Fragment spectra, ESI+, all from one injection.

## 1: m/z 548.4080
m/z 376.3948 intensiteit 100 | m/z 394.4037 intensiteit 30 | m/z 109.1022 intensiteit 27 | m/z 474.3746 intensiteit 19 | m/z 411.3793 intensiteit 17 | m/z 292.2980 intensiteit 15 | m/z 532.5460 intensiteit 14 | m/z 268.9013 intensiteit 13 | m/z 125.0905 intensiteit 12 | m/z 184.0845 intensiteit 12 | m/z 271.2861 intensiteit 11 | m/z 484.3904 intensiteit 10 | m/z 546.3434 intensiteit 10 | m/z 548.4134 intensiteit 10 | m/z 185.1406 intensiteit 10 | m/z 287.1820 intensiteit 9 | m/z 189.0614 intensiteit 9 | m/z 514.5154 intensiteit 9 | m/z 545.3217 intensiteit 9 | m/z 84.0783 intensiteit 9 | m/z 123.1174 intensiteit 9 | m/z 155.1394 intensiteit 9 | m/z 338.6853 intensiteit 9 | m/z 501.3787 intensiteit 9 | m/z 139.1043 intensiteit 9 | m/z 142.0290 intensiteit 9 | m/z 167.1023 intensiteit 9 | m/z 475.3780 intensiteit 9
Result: Ion formula C29H59NO6P+; adduct and structure open. Likely class: Glycerophospholipids. Estimated probability 0.92. It comes off at 9.3 min.
Peaks:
109.1022 C8H13+
123.1174 C9H15+
376.3948 C26H50N+
394.4037 C26H52NO+
484.3904 C28H55NO3P+ (CH2O2 + H2O lost)
548.4134 precursor

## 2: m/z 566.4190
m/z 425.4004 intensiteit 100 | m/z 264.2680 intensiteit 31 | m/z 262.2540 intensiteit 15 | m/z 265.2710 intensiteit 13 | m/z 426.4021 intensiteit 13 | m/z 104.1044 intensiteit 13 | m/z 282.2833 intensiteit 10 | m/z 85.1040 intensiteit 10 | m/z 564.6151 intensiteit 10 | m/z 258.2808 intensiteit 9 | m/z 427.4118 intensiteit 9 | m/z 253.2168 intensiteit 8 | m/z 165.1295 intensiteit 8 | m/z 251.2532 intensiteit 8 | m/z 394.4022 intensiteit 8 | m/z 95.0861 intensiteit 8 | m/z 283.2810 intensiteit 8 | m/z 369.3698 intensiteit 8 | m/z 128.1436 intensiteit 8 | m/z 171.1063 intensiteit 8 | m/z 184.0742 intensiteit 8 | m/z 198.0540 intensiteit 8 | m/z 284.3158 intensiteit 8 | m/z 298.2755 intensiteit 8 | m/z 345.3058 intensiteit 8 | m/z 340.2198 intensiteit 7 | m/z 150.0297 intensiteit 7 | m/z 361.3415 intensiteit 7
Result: Ion formula C29H61NO7P+; adduct and structure open. Likely class: Glycerophospholipids. Estimated probability 0.99. It comes off at 9.7 min.
Peaks:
95.0861 C7H11+
128.1436 C8H18N+
253.2168 C16H29O2+
258.2808 C16H36NO+
262.2540 C18H32N+
298.2755 C18H36NO2+
425.4004 C27H53O3+

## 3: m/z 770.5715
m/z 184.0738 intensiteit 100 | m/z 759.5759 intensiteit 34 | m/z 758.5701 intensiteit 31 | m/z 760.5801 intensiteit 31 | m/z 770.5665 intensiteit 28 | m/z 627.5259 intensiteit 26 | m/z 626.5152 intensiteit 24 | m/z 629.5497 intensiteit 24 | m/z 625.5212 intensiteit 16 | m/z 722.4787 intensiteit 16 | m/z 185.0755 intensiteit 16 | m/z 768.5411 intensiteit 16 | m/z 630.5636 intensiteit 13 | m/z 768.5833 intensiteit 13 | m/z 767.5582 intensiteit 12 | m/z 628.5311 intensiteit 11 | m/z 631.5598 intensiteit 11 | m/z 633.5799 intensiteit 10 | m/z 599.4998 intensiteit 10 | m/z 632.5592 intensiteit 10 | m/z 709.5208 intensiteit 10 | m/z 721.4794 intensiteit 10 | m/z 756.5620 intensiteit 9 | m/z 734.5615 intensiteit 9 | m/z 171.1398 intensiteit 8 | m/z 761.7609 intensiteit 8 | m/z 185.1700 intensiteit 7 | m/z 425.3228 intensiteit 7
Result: Best ion formula, uncertain: C43H81NO8P+. Likely class: Glycerophospholipids. Estimated probability 0.75. It comes off at 10.2 min.
Peaks:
625.5212 C41H69O4+
629.5497 C41H73O4+
633.5799 C41H77O4+
709.5208 C41H74O7P+ (C2H7NO lost)
770.5665 precursor

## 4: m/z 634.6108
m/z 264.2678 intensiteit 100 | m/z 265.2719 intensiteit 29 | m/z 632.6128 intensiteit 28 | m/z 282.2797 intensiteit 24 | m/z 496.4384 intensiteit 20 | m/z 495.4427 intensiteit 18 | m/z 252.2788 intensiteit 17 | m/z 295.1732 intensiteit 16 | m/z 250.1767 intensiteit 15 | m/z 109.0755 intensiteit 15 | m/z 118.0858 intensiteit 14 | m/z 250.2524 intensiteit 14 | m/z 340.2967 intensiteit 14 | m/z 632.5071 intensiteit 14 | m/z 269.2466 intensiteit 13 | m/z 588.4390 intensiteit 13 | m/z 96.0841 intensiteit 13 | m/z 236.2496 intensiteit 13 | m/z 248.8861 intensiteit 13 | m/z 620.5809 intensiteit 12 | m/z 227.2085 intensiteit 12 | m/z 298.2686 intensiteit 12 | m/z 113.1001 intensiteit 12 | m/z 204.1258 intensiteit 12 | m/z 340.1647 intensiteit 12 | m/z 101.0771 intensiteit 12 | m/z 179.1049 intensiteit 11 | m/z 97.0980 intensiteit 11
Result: Fragments are those of a ceramide. Mass fits Cer 18:1;O2/23:1, C41H79NO3, as [M+H]+. It comes off at 10.7 min.
Peaks:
118.0858 C5H12NO2+
250.2524 C17H32N+
269.2466 C17H33O2+
282.2797 C18H36NO+

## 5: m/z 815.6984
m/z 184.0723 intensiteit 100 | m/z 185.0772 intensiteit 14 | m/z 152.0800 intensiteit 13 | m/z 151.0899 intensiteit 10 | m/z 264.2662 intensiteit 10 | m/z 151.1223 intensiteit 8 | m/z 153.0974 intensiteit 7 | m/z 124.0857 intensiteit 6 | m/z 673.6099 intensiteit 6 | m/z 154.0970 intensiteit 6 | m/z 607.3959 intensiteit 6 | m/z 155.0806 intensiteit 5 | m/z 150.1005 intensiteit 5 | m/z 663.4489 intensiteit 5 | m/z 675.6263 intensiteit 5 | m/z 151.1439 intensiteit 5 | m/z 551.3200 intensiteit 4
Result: [M+H]+ of SM 42:1;O2, C47H95N2O6P (rule-based lipid annotation). It comes off at 11.8 min.
Peaks:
151.1223 C9H15N2+

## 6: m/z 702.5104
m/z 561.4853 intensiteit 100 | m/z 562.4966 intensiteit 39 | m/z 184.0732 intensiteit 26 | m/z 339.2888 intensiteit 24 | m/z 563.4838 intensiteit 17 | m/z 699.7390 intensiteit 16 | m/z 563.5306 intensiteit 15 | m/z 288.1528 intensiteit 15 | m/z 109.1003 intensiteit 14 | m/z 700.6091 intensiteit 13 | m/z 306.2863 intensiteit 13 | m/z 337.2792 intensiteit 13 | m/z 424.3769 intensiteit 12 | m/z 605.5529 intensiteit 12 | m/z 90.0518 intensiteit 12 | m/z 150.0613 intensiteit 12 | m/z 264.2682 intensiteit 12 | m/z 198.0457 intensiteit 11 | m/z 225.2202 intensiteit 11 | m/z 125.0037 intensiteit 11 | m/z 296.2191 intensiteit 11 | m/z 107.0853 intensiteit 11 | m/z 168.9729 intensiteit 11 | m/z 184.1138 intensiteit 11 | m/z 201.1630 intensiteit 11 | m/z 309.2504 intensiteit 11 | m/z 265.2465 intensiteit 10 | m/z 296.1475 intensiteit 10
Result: Level 4: C38H73NO8P+. It comes off at 12.3 min.
Peaks:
107.0853 C8H11+
339.2888 C21H39O3+
562.4966 C32H69NO4P+

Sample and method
Species named by the depositors: Homo sapiens
Acquired on: maXis
Sample metadata: food sample: FF13; material: fermented food
Dataset: CF Sputum vs. Food
Keywords: sputum
Accession: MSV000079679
